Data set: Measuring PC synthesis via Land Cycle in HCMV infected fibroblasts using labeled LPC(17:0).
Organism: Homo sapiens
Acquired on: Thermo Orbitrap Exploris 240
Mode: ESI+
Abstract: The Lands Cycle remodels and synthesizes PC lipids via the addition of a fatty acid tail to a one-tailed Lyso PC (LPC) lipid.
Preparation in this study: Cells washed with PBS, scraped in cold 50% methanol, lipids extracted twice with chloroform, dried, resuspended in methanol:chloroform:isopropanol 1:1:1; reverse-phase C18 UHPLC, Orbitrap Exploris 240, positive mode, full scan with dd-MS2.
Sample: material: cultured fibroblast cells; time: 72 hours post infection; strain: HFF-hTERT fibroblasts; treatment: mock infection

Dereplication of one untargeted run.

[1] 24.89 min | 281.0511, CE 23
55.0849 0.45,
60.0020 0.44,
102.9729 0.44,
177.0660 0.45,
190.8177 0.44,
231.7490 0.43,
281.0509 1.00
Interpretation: Unassigned.

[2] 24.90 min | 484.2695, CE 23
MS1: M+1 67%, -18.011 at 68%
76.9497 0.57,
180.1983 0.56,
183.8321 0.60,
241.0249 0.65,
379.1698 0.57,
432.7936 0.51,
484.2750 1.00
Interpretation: Not annotated.

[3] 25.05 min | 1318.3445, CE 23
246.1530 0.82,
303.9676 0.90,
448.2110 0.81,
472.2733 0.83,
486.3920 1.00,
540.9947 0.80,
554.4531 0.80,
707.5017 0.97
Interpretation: Unassigned.

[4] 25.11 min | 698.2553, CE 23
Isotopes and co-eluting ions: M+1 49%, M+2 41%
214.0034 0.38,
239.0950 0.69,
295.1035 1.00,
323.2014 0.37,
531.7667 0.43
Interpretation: No confident match or formula.

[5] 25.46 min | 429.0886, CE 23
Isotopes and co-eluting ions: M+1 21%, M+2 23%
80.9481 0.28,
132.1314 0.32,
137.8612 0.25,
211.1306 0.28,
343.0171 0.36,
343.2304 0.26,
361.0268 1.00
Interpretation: No annotation.

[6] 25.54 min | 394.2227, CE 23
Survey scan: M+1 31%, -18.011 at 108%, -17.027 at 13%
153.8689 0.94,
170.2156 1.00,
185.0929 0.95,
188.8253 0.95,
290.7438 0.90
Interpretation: No annotation.

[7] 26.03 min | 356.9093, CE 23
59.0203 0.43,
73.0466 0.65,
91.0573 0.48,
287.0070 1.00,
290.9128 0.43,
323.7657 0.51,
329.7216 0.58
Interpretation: Not annotated.

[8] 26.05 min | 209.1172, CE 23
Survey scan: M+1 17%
61.9761 0.05,
63.0216 0.05,
66.9214 0.05,
116.0842 0.05,
135.0804 0.85 [C9H11O+ loss of C3H6O2],
209.1172 1.00 [precursor]
Interpretation: Composition C12H17O3+; not identified further.

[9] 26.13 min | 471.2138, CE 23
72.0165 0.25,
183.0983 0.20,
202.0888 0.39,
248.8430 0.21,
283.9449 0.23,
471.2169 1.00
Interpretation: Unknown.

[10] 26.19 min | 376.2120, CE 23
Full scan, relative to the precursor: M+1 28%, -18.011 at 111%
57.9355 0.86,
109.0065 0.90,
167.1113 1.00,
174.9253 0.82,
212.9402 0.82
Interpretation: No confident match or formula.

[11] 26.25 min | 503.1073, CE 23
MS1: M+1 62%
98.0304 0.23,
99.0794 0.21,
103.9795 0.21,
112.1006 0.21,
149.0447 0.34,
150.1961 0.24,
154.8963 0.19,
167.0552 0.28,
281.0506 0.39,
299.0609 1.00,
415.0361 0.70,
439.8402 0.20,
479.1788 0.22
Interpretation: No confident match or formula.

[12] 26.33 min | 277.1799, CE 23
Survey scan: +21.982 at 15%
127.0383 0.05 [C6H7O3+],
196.9881 0.06,
221.1180 0.09 [C13H17O3+ loss of C4H8],
277.1801 1.00 [precursor]
Interpretation: Composition C17H25O3+; not identified further.
